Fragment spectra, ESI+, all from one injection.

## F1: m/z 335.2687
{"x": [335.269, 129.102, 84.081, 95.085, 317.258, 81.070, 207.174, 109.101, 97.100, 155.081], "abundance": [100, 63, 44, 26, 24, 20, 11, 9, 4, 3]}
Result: The ion is C20H35N2O2+. It comes off at 13.0 min.
Peak formulas, by exact mass: 81.070 = C6H9+; 84.081 = C5H10N+; 95.085 = C7H11+; 97.100 = C7H13+; 109.101 = C8H13+; 129.102 = C6H13N2O+; 155.081 = C7H11N2O2+; 207.174 = C14H23O+; 317.258 = C20H33N2O+ loss of H2O; 335.269 = C20H35N2O2+ (precursor)

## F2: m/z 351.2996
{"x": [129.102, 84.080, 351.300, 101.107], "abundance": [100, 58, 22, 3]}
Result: The ion is C21H39N2O2+. It comes off at 14.0 min.
Peak formulas, by exact mass: 84.080 = C5H10N+; 129.102 = C6H13N2O+; 351.300 = C21H39N2O2+ (precursor)

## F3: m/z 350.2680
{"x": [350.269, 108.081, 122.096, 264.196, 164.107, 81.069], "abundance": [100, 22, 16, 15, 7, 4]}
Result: The ion is C21H36NO3+. It comes off at 14.4 min.
Peak formulas, by exact mass: 81.069 = C6H9+; 108.081 = C7H10N+; 122.096 = C8H12N+; 164.107 = C10H14NO+; 264.196 = C16H26NO2+ loss of C5H10O; 350.269 = C21H36NO3+ (precursor)

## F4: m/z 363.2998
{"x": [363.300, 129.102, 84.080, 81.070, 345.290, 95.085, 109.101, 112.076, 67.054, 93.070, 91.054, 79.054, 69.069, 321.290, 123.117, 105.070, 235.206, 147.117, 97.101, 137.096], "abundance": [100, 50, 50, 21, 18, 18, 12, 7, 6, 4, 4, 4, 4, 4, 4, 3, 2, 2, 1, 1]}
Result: The ion is C22H39N2O2+. Class: Carboxylic acids and derivatives. It comes off at 14.5 min.
Peak formulas, by exact mass: 67.054 = C5H7+; 69.069 = C5H9+; 79.054 = C6H7+; 81.070 = C6H9+; 84.080 = C5H10N+; 91.054 = C7H7+; 93.070 = C7H9+; 95.085 = C7H11+; 105.070 = C8H9+; 109.101 = C8H13+; 112.076 = C6H10NO+; 123.117 = C9H15+; 129.102 = C6H13N2O+; 321.290 = C20H37N2O+ loss of C2H2O; 345.290 = C22H37N2O+ loss of H2O; 363.300 = C22H39N2O2+ (precursor)

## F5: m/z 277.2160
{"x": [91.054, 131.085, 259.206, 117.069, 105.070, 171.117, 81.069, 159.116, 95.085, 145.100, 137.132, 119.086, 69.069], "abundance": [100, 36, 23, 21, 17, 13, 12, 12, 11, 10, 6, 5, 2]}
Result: The ion is C18H29O2+. It comes off at 14.8 min.
Peak formulas, by exact mass: 81.069 = C6H9+; 91.054 = C7H7+; 95.085 = C7H11+; 105.070 = C8H9+; 117.069 = C9H9+; 119.086 = C9H11+; 131.085 = C10H11+; 137.132 = C10H17+; 145.100 = C11H13+; 159.116 = C12H15+; 259.206 = C18H27O+ loss of H2O

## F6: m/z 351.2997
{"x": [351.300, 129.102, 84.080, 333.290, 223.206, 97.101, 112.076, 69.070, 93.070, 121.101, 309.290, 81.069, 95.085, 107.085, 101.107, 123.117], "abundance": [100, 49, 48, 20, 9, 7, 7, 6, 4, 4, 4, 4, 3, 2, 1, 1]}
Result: Ion C21H39N2O2+, likely [M+H]+ of C21H38N2O2; structure open. It comes off at 14.9 min.
Chance of each structure for C21H38N2O2 [M+H]+: CCCCCCCCCCCCC=CC(=O)NC1CCCCNC1=O (in silico): 20%; something else: 80%
Peak formulas, by exact mass: 69.070 = C5H9+; 81.069 = C6H9+; 84.080 = C5H10N+; 93.070 = C7H9+; 95.085 = C7H11+; 97.101 = C7H13+; 107.085 = C8H11+; 112.076 = C6H10NO+; 121.101 = C9H13+; 129.102 = C6H13N2O+; 223.206 = C15H27O+; 309.290 = C19H37N2O+ loss of C2H2O; 333.290 = C21H37N2O+ loss of H2O; 351.300 = C21H39N2O2+ (precursor)

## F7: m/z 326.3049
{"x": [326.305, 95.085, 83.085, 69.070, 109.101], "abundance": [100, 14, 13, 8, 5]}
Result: The ion is C20H40NO2+. It comes off at 15.2 min.
Peak formulas, by exact mass: 69.070 = C5H9+; 83.085 = C6H11+; 95.085 = C7H11+; 109.101 = C8H13+; 326.305 = C20H40NO2+ (precursor)

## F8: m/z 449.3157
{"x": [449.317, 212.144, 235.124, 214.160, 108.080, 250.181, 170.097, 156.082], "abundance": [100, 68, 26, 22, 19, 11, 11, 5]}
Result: The ion is C29H41N2O2+. It comes off at 15.6 min.
Peak formulas, by exact mass: 108.080 = C7H10N+; 170.097 = C12H12N+; 212.144 = C15H18N+; 214.160 = C15H20N+; 235.124 = C16H15N2+; 250.181 = C15H24NO2+; 449.317 = C29H41N2O2+ (precursor)

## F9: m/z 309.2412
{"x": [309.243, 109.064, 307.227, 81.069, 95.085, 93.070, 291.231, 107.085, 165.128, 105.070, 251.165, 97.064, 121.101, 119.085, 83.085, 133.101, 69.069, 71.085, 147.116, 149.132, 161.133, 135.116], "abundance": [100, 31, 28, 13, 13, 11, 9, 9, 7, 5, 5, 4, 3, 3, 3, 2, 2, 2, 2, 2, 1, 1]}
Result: The ion is C19H33O3+. It comes off at 15.8 min.
Peak formulas, by exact mass: 69.069 = C5H9+; 71.085 = C5H11+; 81.069 = C6H9+; 83.085 = C6H11+; 93.070 = C7H9+; 95.085 = C7H11+; 97.064 = C6H9O+; 105.070 = C8H9+; 107.085 = C8H11+; 109.064 = C7H9O+; 119.085 = C9H11+; 121.101 = C9H13+; 133.101 = C10H13+; 135.116 = C10H15+; 147.116 = C11H15+; 149.132 = C11H17+; 161.133 = C12H17+; 165.128 = C11H17O+; 251.165 = C15H23O3+ loss of C4H10; 291.231 = C19H31O2+ loss of H2O; 309.243 = C19H33O3+ (precursor)

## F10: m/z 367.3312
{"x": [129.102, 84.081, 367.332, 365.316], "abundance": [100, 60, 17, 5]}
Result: The ion is C22H43N2O2+. It comes off at 16.0 min.
Chance of each structure for C22H42N2O2 [M+H]+: N-[(3R)-2-oxoazepan-3-yl]hexadecanamide, CCCCCCCCCCCCCCCC(=O)NC1CCCCNC1=O: 23%; something else: 77%
Peak formulas, by exact mass: 84.081 = C5H10N+; 129.102 = C6H13N2O+; 367.332 = C22H43N2O2+ (precursor)

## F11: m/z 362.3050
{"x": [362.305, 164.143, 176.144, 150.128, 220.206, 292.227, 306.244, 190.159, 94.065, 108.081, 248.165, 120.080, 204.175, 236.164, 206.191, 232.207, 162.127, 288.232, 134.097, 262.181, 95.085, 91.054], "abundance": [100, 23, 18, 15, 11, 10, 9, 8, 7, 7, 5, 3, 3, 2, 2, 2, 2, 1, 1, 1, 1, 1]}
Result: The ion is C23H40NO2+. It comes off at 16.9 min.
Peak formulas, by exact mass: 94.065 = C6H8N+; 95.085 = C7H11+; 108.081 = C7H10N+; 120.080 = C8H10N+; 134.097 = C9H12N+; 150.128 = C10H16N+; 162.127 = C11H16N+; 164.143 = C11H18N+; 176.144 = C12H18N+; 190.159 = C13H20N+; 204.175 = C14H22N+; 206.191 = C14H24N+; 220.206 = C15H26N+; 232.207 = C16H26N+; 236.164 = C14H22NO2+; 248.165 = C15H22NO2+; 262.181 = C16H24NO2+; 288.232 = C19H30NO+ loss of C4H10O; 292.227 = C18H30NO2+ loss of C5H10; 306.244 = C19H32NO2+ loss of C4H8; 362.305 = C23H40NO2+ (precursor)

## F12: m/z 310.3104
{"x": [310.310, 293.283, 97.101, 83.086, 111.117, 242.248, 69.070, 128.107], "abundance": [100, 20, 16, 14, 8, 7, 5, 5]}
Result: Ion C20H40NO+, likely [M+H]+ of C20H39NO; structure open. It comes off at 17.4 min.
Peak formulas, by exact mass: 69.070 = C5H9+; 83.086 = C6H11+; 97.101 = C7H13+; 111.117 = C8H15+; 128.107 = C7H14NO+; 242.248 = C15H32NO+ loss of C5H8; 293.283 = C20H37O+ loss of NH3; 310.310 = C20H40NO+ (precursor)

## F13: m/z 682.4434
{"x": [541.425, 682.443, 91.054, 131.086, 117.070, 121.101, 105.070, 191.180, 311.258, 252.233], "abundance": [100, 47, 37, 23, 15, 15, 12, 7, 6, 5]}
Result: [M+H]+ of PE 32:5, C37H64NO8P (rule-based lipid annotation). It comes off at 17.9 min.
Peak formulas, by exact mass: 91.054 = C7H7+; 105.070 = C8H9+; 117.070 = C9H9+; 121.101 = C9H13+; 131.086 = C10H11+; 191.180 = C14H23+; 252.233 = C16H30NO+; 311.258 = C19H35O3+; 541.425 = C35H57O4+; 682.443 = C37H65NO8P+ (precursor)

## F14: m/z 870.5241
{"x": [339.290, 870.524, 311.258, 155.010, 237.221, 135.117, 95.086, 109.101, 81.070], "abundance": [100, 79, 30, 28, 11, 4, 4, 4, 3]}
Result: Unknown. It comes off at 18.0 min.

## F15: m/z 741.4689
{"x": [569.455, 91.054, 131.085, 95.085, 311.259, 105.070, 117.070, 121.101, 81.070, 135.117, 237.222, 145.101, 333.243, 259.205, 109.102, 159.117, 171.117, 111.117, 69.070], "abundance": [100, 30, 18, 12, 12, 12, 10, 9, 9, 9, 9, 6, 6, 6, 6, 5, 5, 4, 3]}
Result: Ion C40H70O10P+, likely [M+H]+ of C40H69O10P; structure open. Class: Glycerophospholipids. It comes off at 18.0 min.
Peak formulas, by exact mass: 81.070 = C6H9+; 91.054 = C7H7+; 95.085 = C7H11+; 105.070 = C8H9+; 109.102 = C8H13+; 117.070 = C9H9+; 121.101 = C9H13+; 131.085 = C10H11+; 135.117 = C10H15+; 145.101 = C11H13+; 159.117 = C12H15+; 171.117 = C13H15+; 237.222 = C16H29O+; 259.205 = C18H27O+; 311.259 = C19H35O3+; 333.243 = C21H33O3+

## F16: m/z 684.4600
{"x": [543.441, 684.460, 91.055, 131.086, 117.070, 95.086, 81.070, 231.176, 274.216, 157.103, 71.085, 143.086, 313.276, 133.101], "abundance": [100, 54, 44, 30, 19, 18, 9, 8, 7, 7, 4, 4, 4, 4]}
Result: PE 32:4, C37H66NO8P, [M+H]+; phosphatidylethanolamine by its class-specific fragments. It comes off at 19.3 min.
Peak formulas, by exact mass: 71.085 = C5H11+; 81.070 = C6H9+; 91.055 = C7H7+; 95.086 = C7H11+; 117.070 = C9H9+; 131.086 = C10H11+; 143.086 = C11H11+; 274.216 = C18H28NO+; 543.441 = C35H59O4+; 684.460 = C37H67NO8P+ (precursor)

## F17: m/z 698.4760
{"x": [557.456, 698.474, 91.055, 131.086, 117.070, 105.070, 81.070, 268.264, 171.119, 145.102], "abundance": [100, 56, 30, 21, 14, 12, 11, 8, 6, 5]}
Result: Fragments are those of a phosphatidylethanolamine. Mass fits PE 33:4, C38H68NO8P, as [M+H]+. Sum composition; the individual chains are not resolved. It comes off at 19.9 min.
Peak formulas, by exact mass: 81.070 = C6H9+; 91.055 = C7H7+; 105.070 = C8H9+; 117.070 = C9H9+; 131.086 = C10H11+; 145.102 = C11H13+; 268.264 = C17H34NO+; 557.456 = C36H61O4+; 698.474 = C38H69NO8P+ (precursor)

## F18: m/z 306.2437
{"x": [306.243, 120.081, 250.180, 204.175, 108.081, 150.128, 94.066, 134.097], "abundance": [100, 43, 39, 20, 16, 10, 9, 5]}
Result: The ion is C19H32NO2+. It comes off at 20.3 min.
Peak formulas, by exact mass: 94.066 = C6H8N+; 108.081 = C7H10N+; 120.081 = C8H10N+; 134.097 = C9H12N+; 150.128 = C10H16N+; 204.175 = C14H22N+; 250.180 = C15H24NO2+ loss of C4H8; 306.243 = C19H32NO2+ (precursor)

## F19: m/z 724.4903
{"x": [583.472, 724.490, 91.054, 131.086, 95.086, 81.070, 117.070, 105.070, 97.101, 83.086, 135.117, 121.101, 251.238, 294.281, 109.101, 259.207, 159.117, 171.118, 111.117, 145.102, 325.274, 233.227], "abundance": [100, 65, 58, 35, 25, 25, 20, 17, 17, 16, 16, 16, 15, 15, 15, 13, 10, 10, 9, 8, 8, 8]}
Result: [M+H]+ of PE 35:5, C40H70NO8P (rule-based lipid annotation). Only the total of carbons and double bonds is known. It comes off at 20.3 min.
Peak formulas, by exact mass: 81.070 = C6H9+; 83.086 = C6H11+; 91.054 = C7H7+; 95.086 = C7H11+; 97.101 = C7H13+; 105.070 = C8H9+; 109.101 = C8H13+; 111.117 = C8H15+; 117.070 = C9H9+; 121.101 = C9H13+; 131.086 = C10H11+; 135.117 = C10H15+; 145.102 = C11H13+; 159.117 = C12H15+; 171.118 = C13H15+; 233.227 = C17H29+; 251.238 = C17H31O+; 259.207 = C18H27O+; 294.281 = C19H36NO+; 325.274 = C20H37O3+; 583.472 = C38H63O4+; 724.490 = C40H71NO8P+ (precursor)

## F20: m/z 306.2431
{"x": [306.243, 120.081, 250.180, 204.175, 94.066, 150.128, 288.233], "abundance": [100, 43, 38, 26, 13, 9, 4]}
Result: The ion is C19H32NO2+. It comes off at 20.7 min.
Peak formulas, by exact mass: 94.066 = C6H8N+; 120.081 = C8H10N+; 150.128 = C10H16N+; 204.175 = C14H22N+; 250.180 = C15H24NO2+ loss of C4H8; 288.233 = C19H30NO+ loss of H2O; 306.243 = C19H32NO2+ (precursor)

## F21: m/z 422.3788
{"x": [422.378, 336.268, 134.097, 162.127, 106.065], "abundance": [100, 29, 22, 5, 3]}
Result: The ion is C30H48N+. It comes off at 21.5 min.
Peak formulas, by exact mass: 106.065 = C7H8N+; 134.097 = C9H12N+; 162.127 = C11H16N+; 336.268 = C24H34N+ loss of C6H14; 422.378 = C30H48N+ (precursor)

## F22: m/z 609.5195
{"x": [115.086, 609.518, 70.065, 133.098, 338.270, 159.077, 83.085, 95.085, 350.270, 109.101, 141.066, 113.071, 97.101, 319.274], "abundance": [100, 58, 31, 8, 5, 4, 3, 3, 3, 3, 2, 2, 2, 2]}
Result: Ion C36H69N2O5+, likely [M+H]+ of C36H68N2O5; structure open. It comes off at 21.8 min.
Chance of each structure for C36H68N2O5 [M+H]+: CCCCCCC=CCCCCCCCC(=O)OC(CCCCCCC)CCCCCCC(=O)NC(CCCN)C(=O)O: 15%; CCCCCC=CCCCCCCCC(=O)OC(CCCCCCCC)CCCCCCC(=O)NC(CCCN)C(=O)O: 4%; CCCCCCC=CCCCCCCCC(=O)OC(CCCCCCCCCCCC)CC(=O)NC(CCCN)C(=O)O (in silico): 4%; CCCCCCC=CCCCCCCCC(=O)OC(CCCCCCCC)CCCCCC(=O)NC(CCCN)C(=O)O (in silico): 3%; something else: 74%
Peak formulas, by exact mass: 70.065 = C4H8N+; 115.086 = C5H11N2O+; 133.098 = C5H13N2O2+; 338.270 = C20H36NO3+; 609.518 = C36H69N2O5+ (precursor)

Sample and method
Species: Vibrio
Mass spectrometer: impact II
Sample metadata: medium: agar; extract: Lyophilized; strain: MCA32
Study: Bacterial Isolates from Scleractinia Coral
